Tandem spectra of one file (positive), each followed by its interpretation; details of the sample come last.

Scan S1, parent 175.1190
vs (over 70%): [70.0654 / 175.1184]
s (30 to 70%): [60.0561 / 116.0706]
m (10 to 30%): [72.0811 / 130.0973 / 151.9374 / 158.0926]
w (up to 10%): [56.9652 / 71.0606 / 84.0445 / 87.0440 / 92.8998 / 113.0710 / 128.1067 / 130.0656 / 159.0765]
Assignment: C6H14N4O2, seen as [M+H]+. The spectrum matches Arginine, N=C(N)NCCCC(N)C(=O)O (MSI level 2). Elutes at 0.4 min.
Fragment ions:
- 70.0654 = C4H8N+
- 116.0706 = C5H10NO2+
- 130.0973 = C5H12N3O+
- 158.0926 = C6H12N3O2+
- 175.1184 = C6H15N4O2+ (precursor)

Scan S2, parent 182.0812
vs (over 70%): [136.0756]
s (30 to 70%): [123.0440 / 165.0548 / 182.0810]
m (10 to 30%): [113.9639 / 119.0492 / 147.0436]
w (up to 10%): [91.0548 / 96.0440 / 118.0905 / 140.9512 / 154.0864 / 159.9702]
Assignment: [M+H]+ of Tyrosine (C9H11NO3); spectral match. NC(Cc1ccc(O)cc1)C(=O)O. Elutes at 0.5 min.
Fragment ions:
- 91.0548 = C7H7+
- 119.0492 = C8H7O+
- 123.0440 = C7H7O2+
- 136.0756 = C8H10NO+
- 147.0436 = C9H7O2+
- 165.0548 = C9H9O3+
- 182.0810 = C9H12NO3+ (precursor)

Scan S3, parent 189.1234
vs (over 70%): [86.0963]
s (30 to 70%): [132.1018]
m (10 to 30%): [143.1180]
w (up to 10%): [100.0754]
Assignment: C8H17N2O3+; most likely C8H16N2O3 as [M+H]+. No structure assigned. Likely class: Carboxylic acids and derivatives. Elutes at 0.6 min.
Fragment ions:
- 86.0963 = C5H12N+
- 100.0754 = C5H10NO+
- 132.1018 = C6H14NO2+
- 143.1180 = C7H15N2O+
Candidates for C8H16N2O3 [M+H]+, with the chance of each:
- 16% Gly-Ile, CCC(C)C(NC(=O)CN)C(=O)O
- 12% Gly-Leu, CC(C)CC(NC(=O)CN)C(=O)O
- 72% something else

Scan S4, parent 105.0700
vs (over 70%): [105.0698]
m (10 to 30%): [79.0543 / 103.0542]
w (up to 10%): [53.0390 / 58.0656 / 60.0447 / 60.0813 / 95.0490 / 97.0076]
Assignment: Composition C8H9+; not identified further. Elutes at 0.8 min.
Fragment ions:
- 53.0390 = C4H5+
- 79.0543 = C6H7+
- 105.0698 = C8H9+ (precursor)

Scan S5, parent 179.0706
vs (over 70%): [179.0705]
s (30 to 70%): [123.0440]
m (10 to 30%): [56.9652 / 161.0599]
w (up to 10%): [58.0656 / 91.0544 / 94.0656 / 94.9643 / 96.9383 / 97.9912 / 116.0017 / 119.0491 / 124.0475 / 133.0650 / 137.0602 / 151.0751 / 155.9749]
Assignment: C10H11O3+; most likely C10H10O3 as [M+H]+. No structure assigned. Elutes at 2.2 min.
Fragment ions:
- 91.0544 = C7H7+
- 119.0491 = C8H7O+
- 123.0440 = C7H7O2+
- 133.0650 = C9H9O+
- 137.0602 = C8H9O2+
- 151.0751 = C9H11O2+
- 161.0599 = C10H9O2+
- 179.0705 = C10H11O3+ (precursor)
Candidates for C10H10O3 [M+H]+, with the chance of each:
- 17% 5,6-dihydroxy-2-methyl-2,3-dihydroinden-1-one, CC1Cc2cc(O)c(O)cc2C1=O
- 4% 3-(3,4-dihydroxyphenyl)-2-methylprop-2-enal, CC(C=O)=Cc1ccc(O)c(O)c1
- 3% 6,7-dihydroxy-3,4-dihydro-2H-naphthalen-1-one, O=C1CCCc2cc(O)c(O)cc21
- 76% something else

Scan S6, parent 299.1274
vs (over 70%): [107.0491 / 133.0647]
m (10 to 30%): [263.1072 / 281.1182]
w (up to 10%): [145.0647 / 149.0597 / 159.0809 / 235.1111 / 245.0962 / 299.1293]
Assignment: Enterolactone, C18H18O4, [M+H]+, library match (level 2). SMILES O=C1OCC(Cc2cccc(O)c2)C1Cc1cccc(O)c1. Compound class: Lignans, neolignans and related compounds > Furanoid lignans. Elutes at 3.6 min.
Fragment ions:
- 107.0491 = C7H7O+
- 133.0647 = C9H9O+
- 145.0647 = C10H9O+
- 149.0597 = C9H9O2+
- 159.0809 = C11H11O+
- 235.1111 = C17H15O+
- 245.0962 = C18H13O+
- 263.1072 = C18H15O2+
- 281.1182 = C18H17O3+
- 299.1293 = C18H19O4+ (precursor)

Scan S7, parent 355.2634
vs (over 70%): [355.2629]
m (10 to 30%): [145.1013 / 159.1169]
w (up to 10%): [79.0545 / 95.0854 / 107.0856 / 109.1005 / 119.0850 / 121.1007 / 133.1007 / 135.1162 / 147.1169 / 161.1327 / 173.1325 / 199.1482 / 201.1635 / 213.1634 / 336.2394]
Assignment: Composition C24H35O2+; not identified further. Likely class: Steroids and steroid derivatives. Elutes at 3.9 min.
Fragment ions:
- 79.0545 = C6H7+
- 95.0854 = C7H11+
- 107.0856 = C8H11+
- 109.1005 = C8H13+
- 119.0850 = C9H11+
- 121.1007 = C9H13+
- 133.1007 = C10H13+
- 135.1162 = C10H15+
- 145.1013 = C11H13+
- 147.1169 = C11H15+
- 159.1169 = C12H15+
- 161.1327 = C12H17+
- 173.1325 = C13H17+
- 199.1482 = C15H19+
- 201.1635 = C15H21+
- 213.1634 = C16H21+
- 355.2629 = C24H35O2+ (precursor)

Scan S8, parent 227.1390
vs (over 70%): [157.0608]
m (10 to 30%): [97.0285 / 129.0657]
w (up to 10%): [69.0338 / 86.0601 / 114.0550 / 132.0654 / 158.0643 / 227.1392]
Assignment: C11H19N2O3+; most likely C11H18N2O3 as [M+H]+. No structure assigned. Likely class: Azolidines. Elutes at 3.9 min.
Fragment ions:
- 69.0338 = C4H5O+
- 86.0601 = C4H8NO+
- 97.0285 = C5H5O2+
- 114.0550 = C5H8NO2+
- 129.0657 = C5H9N2O2+
- 157.0608 = C6H9N2O3+
- 227.1392 = C11H19N2O3+ (precursor)
Candidates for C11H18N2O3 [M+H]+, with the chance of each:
- 30% pentobarbital, CCCC(C)C1(CC)C(=O)NC(=O)NC1=O
- 7% 5-ethyl-5-pentan-3-yl-1,3-diazinane-2,4,6-trione, CCC(CC)C1(CC)C(=O)NC(=O)NC1=O
- 4% Amobarbital, CCC1(CCC(C)C)C(=O)N=C(O)NC1=O
- 3% 5-ethyl-5-(2-methylbutan-2-yl)-1,3-diazinane-2,4,6-trione, CCC(C)(C)C1(CC)C(=O)NC(=O)NC1=O
- 56% something else

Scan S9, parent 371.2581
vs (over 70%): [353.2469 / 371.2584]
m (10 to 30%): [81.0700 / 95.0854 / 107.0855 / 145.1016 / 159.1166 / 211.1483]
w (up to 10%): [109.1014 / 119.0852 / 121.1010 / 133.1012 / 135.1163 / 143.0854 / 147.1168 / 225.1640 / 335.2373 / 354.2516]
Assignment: Composition C24H35O3+; not identified further. Likely class: Steroids and steroid derivatives. Elutes at 4.0 min.
Fragment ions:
- 81.0700 = C6H9+
- 95.0854 = C7H11+
- 107.0855 = C8H11+
- 109.1014 = C8H13+
- 119.0852 = C9H11+
- 121.1010 = C9H13+
- 133.1012 = C10H13+
- 135.1163 = C10H15+
- 143.0854 = C11H11+
- 145.1016 = C11H13+
- 147.1168 = C11H15+
- 159.1166 = C12H15+
- 211.1483 = C16H19+
- 225.1640 = C17H21+
- 335.2373 = C24H31O+
- 353.2469 = C24H33O2+
- 371.2584 = C24H35O3+ (precursor)

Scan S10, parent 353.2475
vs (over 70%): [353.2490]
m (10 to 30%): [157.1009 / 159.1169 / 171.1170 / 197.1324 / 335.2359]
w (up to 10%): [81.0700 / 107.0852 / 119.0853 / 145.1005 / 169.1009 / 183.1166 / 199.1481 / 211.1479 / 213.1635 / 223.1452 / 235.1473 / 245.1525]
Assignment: Composition C24H33O2+; not identified further. Likely class: Steroids and steroid derivatives. Elutes at 4.2 min.
Fragment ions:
- 81.0700 = C6H9+
- 107.0852 = C8H11+
- 119.0853 = C9H11+
- 145.1005 = C11H13+
- 157.1009 = C12H13+
- 159.1169 = C12H15+
- 169.1009 = C13H13+
- 171.1170 = C13H15+
- 183.1166 = C14H15+
- 197.1324 = C15H17+
- 199.1481 = C15H19+
- 211.1479 = C16H19+
- 213.1635 = C16H21+
- 235.1473 = C18H19+
- 245.1525 = C16H21O2+
- 335.2359 = C24H31O+
- 353.2490 = C24H33O2+ (precursor)

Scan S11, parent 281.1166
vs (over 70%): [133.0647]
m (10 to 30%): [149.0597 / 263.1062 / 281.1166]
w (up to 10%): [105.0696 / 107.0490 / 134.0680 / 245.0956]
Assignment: Composition C18H17O3+; not identified further. Likely class: Furanoid lignans. Elutes at 4.2 min.
Fragment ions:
- 107.0490 = C7H7O+
- 133.0647 = C9H9O+
- 149.0597 = C9H9O2+
- 245.0956 = C18H13O+
- 263.1062 = C18H15O2+
- 281.1166 = C18H17O3+ (precursor)
Candidates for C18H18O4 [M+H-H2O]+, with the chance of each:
- 30% Enterolactone, O=C1OCC(Cc2cccc(O)c2)C1Cc1cccc(O)c1
- 70% something else

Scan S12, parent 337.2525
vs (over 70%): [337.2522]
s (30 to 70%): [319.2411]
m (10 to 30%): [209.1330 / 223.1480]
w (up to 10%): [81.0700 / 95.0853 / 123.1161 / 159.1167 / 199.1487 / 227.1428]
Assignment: Ion formula probably C24H33O+. Elutes at 4.3 min.
Fragment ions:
- 81.0700 = C6H9+
- 95.0853 = C7H11+
- 123.1161 = C9H15+
- 159.1167 = C12H15+
- 199.1487 = C15H19+
- 209.1330 = C16H17+
- 223.1480 = C17H19+
- 227.1428 = C16H19O+
- 319.2411 = C24H31+
- 337.2522 = C24H33O+ (precursor)

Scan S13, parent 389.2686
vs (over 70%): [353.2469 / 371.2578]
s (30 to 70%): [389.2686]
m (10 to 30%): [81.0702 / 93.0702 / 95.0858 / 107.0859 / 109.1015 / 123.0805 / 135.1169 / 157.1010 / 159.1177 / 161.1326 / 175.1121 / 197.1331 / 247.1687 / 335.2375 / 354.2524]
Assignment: Composition C24H37O4+; not identified further. Likely class: Steroids and steroid derivatives. Elutes at 4.5 min.
Fragment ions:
- 81.0702 = C6H9+
- 93.0702 = C7H9+
- 95.0858 = C7H11+
- 107.0859 = C8H11+
- 109.1015 = C8H13+
- 123.0805 = C8H11O+
- 135.1169 = C10H15+
- 157.1010 = C12H13+
- 159.1177 = C12H15+
- 161.1326 = C12H17+
- 175.1121 = C12H15O+
- 197.1331 = C15H17+
- 247.1687 = C16H23O2+
- 335.2375 = C24H31O+
- 353.2469 = C24H33O2+
- 371.2578 = C24H35O3+
- 389.2686 = C24H37O4+ (precursor)

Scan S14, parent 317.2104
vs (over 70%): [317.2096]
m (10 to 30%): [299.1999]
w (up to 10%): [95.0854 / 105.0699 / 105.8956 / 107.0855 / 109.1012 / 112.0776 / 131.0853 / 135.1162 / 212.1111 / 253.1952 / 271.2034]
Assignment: Composition C20H29O3+; not identified further. Elutes at 4.6 min.
Fragment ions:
- 95.0854 = C7H11+
- 105.0699 = C8H9+
- 107.0855 = C8H11+
- 109.1012 = C8H13+
- 131.0853 = C10H11+
- 135.1162 = C10H15+
- 253.1952 = C19H25+
- 299.1999 = C20H27O2+
- 317.2096 = C20H29O3+ (precursor)

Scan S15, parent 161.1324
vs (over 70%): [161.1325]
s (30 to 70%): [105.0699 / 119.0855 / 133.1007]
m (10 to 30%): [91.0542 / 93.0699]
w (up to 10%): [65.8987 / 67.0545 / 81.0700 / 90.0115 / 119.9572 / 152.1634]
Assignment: Composition C12H17+; not identified further. Elutes at 5.0 min.
Fragment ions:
- 67.0545 = C5H7+
- 81.0700 = C6H9+
- 91.0542 = C7H7+
- 93.0699 = C7H9+
- 105.0699 = C8H9+
- 119.0855 = C9H11+
- 133.1007 = C10H13+
- 161.1325 = C12H17+ (precursor)

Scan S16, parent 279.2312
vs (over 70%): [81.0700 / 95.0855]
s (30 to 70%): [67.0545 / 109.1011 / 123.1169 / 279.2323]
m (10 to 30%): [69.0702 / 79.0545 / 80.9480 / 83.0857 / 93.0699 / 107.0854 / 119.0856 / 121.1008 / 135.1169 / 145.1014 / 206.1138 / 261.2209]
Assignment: Composition C18H31O2+; not identified further. Elutes at 5.3 min.
Fragment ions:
- 67.0545 = C5H7+
- 69.0702 = C5H9+
- 79.0545 = C6H7+
- 81.0700 = C6H9+
- 83.0857 = C6H11+
- 93.0699 = C7H9+
- 95.0855 = C7H11+
- 107.0854 = C8H11+
- 109.1011 = C8H13+
- 119.0856 = C9H11+
- 121.1008 = C9H13+
- 123.1169 = C9H15+
- 135.1169 = C10H15+
- 145.1014 = C11H13+
- 261.2209 = C18H29O+
- 279.2323 = C18H31O2+ (precursor)

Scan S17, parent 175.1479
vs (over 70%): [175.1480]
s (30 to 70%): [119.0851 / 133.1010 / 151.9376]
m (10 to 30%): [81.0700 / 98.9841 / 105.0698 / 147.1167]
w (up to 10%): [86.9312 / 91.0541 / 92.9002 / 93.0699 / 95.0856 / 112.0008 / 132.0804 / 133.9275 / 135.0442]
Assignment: Composition C13H19+; not identified further. Elutes at 5.3 min.
Fragment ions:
- 81.0700 = C6H9+
- 91.0541 = C7H7+
- 93.0699 = C7H9+
- 95.0856 = C7H11+
- 105.0698 = C8H9+
- 119.0851 = C9H11+
- 133.1010 = C10H13+
- 147.1167 = C11H15+
- 175.1480 = C13H19+ (precursor)

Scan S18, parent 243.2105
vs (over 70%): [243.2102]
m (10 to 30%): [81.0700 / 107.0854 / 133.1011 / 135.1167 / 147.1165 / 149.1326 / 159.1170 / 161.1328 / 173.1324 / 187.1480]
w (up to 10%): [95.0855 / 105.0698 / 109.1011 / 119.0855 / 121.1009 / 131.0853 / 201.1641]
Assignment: Composition C18H27+; not identified further. Elutes at 5.3 min.
Fragment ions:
- 81.0700 = C6H9+
- 95.0855 = C7H11+
- 105.0698 = C8H9+
- 107.0854 = C8H11+
- 109.1011 = C8H13+
- 119.0855 = C9H11+
- 121.1009 = C9H13+
- 131.0853 = C10H11+
- 133.1011 = C10H13+
- 135.1167 = C10H15+
- 147.1165 = C11H15+
- 149.1326 = C11H17+
- 159.1170 = C12H15+
- 161.1328 = C12H17+
- 173.1324 = C13H17+
- 187.1480 = C14H19+
- 201.1641 = C15H21+
- 243.2102 = C18H27+ (precursor)

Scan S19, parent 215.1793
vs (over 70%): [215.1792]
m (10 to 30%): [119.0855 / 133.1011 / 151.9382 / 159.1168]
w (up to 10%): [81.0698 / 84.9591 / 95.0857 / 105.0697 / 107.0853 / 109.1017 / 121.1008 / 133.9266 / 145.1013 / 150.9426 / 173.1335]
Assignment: Composition C16H23+; not identified further. Elutes at 5.4 min.
Fragment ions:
- 81.0698 = C6H9+
- 95.0857 = C7H11+
- 105.0697 = C8H9+
- 107.0853 = C8H11+
- 109.1017 = C8H13+
- 119.0855 = C9H11+
- 121.1008 = C9H13+
- 133.1011 = C10H13+
- 145.1013 = C11H13+
- 159.1168 = C12H15+
- 215.1792 = C16H23+ (precursor)

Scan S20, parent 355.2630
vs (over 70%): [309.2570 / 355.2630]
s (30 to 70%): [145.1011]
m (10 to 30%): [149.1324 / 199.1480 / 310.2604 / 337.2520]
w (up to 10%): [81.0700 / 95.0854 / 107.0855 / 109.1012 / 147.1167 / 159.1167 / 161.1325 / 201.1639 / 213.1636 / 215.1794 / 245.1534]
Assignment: Composition C24H35O2+; not identified further. Likely class: Steroids and steroid derivatives. Elutes at 5.4 min.
Fragment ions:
- 81.0700 = C6H9+
- 95.0854 = C7H11+
- 107.0855 = C8H11+
- 109.1012 = C8H13+
- 145.1011 = C11H13+
- 147.1167 = C11H15+
- 149.1324 = C11H17+
- 159.1167 = C12H15+
- 161.1325 = C12H17+
- 199.1480 = C15H19+
- 201.1639 = C15H21+
- 213.1636 = C16H21+
- 215.1794 = C16H23+
- 245.1534 = C16H21O2+
- 309.2570 = C23H33+
- 337.2520 = C24H33O+
- 355.2630 = C24H35O2+ (precursor)

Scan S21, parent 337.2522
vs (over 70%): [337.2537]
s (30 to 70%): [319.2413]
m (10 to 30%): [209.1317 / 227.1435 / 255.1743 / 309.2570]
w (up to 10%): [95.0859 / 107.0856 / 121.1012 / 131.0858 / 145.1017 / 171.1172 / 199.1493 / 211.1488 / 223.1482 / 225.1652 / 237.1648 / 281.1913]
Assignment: Composition C24H33O+; not identified further. Elutes at 5.4 min.
Fragment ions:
- 95.0859 = C7H11+
- 107.0856 = C8H11+
- 121.1012 = C9H13+
- 131.0858 = C10H11+
- 145.1017 = C11H13+
- 171.1172 = C13H15+
- 209.1317 = C16H17+
- 211.1488 = C16H19+
- 223.1482 = C17H19+
- 227.1435 = C16H19O+
- 255.1743 = C18H23O+
- 309.2570 = C23H33+
- 319.2413 = C24H31+
- 337.2537 = C24H33O+ (precursor)

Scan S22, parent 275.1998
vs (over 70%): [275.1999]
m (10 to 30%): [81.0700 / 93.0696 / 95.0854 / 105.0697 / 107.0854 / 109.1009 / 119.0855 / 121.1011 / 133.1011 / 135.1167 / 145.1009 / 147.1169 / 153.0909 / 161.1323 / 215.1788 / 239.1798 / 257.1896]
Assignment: Composition C18H27O2+; not identified further. Likely class: Fatty Acyls. Elutes at 5.7 min.
Fragment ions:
- 81.0700 = C6H9+
- 93.0696 = C7H9+
- 95.0854 = C7H11+
- 105.0697 = C8H9+
- 107.0854 = C8H11+
- 109.1009 = C8H13+
- 119.0855 = C9H11+
- 121.1011 = C9H13+
- 133.1011 = C10H13+
- 135.1167 = C10H15+
- 145.1009 = C11H13+
- 147.1169 = C11H15+
- 153.0909 = C9H13O2+
- 161.1323 = C12H17+
- 215.1788 = C16H23+
- 239.1798 = C18H23+
- 257.1896 = C18H25O+
- 275.1999 = C18H27O2+ (precursor)

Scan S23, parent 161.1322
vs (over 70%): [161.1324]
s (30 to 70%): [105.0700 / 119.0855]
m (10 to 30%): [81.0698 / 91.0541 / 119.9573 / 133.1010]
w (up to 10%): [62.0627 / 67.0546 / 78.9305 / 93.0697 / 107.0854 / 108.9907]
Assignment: Composition C12H17+; not identified further. May be an in-source fragment. Elutes at 5.8 min.
Fragment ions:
- 67.0546 = C5H7+
- 81.0698 = C6H9+
- 91.0541 = C7H7+
- 93.0697 = C7H9+
- 105.0700 = C8H9+
- 107.0854 = C8H11+
- 119.0855 = C9H11+
- 133.1010 = C10H13+
- 161.1324 = C12H17+ (precursor)

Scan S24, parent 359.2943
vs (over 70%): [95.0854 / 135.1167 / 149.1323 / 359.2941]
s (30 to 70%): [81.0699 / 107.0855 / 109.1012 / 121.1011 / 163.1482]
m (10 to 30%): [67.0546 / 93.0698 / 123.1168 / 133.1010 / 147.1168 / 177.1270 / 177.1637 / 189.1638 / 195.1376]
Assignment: Putatively Lithocholic acid (C24H40O3, [M+H-H2O]+): CC(CCC(=O)O)C1CCC2C3CCC4CC(O)CCC4(C)C3CCC12C. Elutes at 6.6 min.
Fragment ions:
- 67.0546 = C5H7+
- 81.0699 = C6H9+
- 93.0698 = C7H9+
- 95.0854 = C7H11+
- 107.0855 = C8H11+
- 109.1012 = C8H13+
- 121.1011 = C9H13+
- 123.1168 = C9H15+
- 133.1010 = C10H13+
- 135.1167 = C10H15+
- 147.1168 = C11H15+
- 149.1323 = C11H17+
- 163.1482 = C12H19+
- 177.1270 = C12H17O+
- 177.1637 = C13H21+
- 189.1638 = C14H21+
- 195.1376 = C12H19O2+
- 359.2941 = C24H39O2+ (precursor)

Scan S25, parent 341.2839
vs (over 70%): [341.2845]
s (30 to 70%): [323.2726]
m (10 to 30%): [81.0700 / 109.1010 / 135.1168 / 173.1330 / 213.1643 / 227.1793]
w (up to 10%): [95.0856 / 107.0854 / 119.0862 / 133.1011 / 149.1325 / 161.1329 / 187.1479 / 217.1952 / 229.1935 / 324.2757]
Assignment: Composition C24H37O+; not identified further. Likely class: Steroids and steroid derivatives. Elutes at 6.6 min.
Fragment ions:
- 81.0700 = C6H9+
- 95.0856 = C7H11+
- 107.0854 = C8H11+
- 109.1010 = C8H13+
- 119.0862 = C9H11+
- 133.1011 = C10H13+
- 135.1168 = C10H15+
- 149.1325 = C11H17+
- 161.1329 = C12H17+
- 173.1330 = C13H17+
- 187.1479 = C14H19+
- 213.1643 = C16H21+
- 217.1952 = C16H25+
- 227.1793 = C17H23+
- 323.2726 = C24H35+
- 341.2845 = C24H37O+ (precursor)

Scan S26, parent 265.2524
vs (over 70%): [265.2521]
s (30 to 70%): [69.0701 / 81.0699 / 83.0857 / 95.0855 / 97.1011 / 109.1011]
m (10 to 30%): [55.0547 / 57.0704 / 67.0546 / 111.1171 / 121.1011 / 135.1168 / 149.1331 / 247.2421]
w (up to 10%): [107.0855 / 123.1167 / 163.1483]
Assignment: [M+H-H2O]+ of FA 18:1, C18H34O2; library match, given at the level the spectrum supports. Elutes at 7.0 min.
Fragment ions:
- 55.0547 = C4H7+
- 57.0704 = C4H9+
- 67.0546 = C5H7+
- 69.0701 = C5H9+
- 81.0699 = C6H9+
- 83.0857 = C6H11+
- 95.0855 = C7H11+
- 97.1011 = C7H13+
- 107.0855 = C8H11+
- 109.1011 = C8H13+
- 111.1171 = C8H15+
- 121.1011 = C9H13+
- 123.1167 = C9H15+
- 135.1168 = C10H15+
- 149.1331 = C11H17+
- 163.1483 = C12H19+
- 247.2421 = C18H31+
- 265.2521 = C18H33O+ (precursor)

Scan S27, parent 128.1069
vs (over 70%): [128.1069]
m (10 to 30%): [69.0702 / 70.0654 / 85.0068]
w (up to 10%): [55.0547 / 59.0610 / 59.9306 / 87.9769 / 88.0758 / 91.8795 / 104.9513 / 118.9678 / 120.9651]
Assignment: Composition C7H14NO+; not identified further. Elutes at 8.4 min.
Fragment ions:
- 55.0547 = C4H7+
- 69.0702 = C5H9+
- 70.0654 = C4H8N+
- 88.0758 = C4H10NO+
- 128.1069 = C7H14NO+ (precursor)
Candidates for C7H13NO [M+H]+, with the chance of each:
- 13% 1-acetylpiperidine, CC(=O)N1CCCCC1
- 87% something else

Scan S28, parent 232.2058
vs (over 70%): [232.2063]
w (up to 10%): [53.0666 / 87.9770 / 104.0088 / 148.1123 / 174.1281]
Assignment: Composition C16H26N+; not identified further. Elutes at 8.6 min.
Fragment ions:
- 148.1123 = C10H14N+
- 174.1281 = C12H16N+
- 232.2063 = C16H26N+ (precursor)

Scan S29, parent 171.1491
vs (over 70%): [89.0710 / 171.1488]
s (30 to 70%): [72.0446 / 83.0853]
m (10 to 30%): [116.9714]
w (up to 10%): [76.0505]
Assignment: C9H19N2O+; most likely C9H18N2O as [M+H]+. No structure assigned. Elutes at 10.7 min.
Fragment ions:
- 72.0446 = C3H6NO+
- 83.0853 = C6H11+
- 89.0710 = C3H9N2O+
- 171.1488 = C9H19N2O+ (precursor)
Candidates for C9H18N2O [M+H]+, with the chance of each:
- 24% 3-Cyclohexyl-1,1-dimethylurea, CN(C)C(=O)NC1CCCCC1
- 3% 3-(cyclohexylamino)propanamide, NC(=O)CCNC1CCCCC1
- 73% something else

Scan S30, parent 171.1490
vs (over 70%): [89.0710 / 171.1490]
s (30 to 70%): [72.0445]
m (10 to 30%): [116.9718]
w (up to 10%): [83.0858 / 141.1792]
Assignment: C9H19N2O+; most likely C9H18N2O as [M+H]+. No structure assigned. Elutes at 10.9 min.
Fragment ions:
- 72.0445 = C3H6NO+
- 83.0858 = C6H11+
- 89.0710 = C3H9N2O+
- 171.1490 = C9H19N2O+ (precursor)
Candidates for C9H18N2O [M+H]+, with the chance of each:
- 35% 3-Cyclohexyl-1,1-dimethylurea, CN(C)C(=O)NC1CCCCC1
- 65% something else

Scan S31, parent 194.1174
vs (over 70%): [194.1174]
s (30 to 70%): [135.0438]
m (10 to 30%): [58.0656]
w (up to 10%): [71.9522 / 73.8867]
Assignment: C11H16NO2+; most likely C11H15NO2 as [M+H]+. No structure assigned. Elutes at 12.5 min.
Fragment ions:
- 58.0656 = C3H8N+
- 135.0438 = C8H7O2+
- 194.1174 = C11H16NO2+ (precursor)
Candidates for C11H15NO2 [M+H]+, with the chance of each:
- 22% 1,3-Benzodioxolylbutanamine, CCC(N)Cc1ccc2c(c1)OCO2
- 6% 3-[[ethyl(methyl)amino]methyl]benzoic acid, CCN(C)Cc1cccc(C(=O)O)c1
- 72% something else

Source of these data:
Species: Rattus
Mass spectrometer: Q Exactive
Preparation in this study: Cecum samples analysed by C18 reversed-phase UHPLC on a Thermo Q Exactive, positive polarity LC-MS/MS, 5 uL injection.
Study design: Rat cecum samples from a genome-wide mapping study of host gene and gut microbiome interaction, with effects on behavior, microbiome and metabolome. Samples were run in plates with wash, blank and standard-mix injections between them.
Material: cecum
Method: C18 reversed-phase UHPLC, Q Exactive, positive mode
Data set: SEED - Rat Cecum
Repository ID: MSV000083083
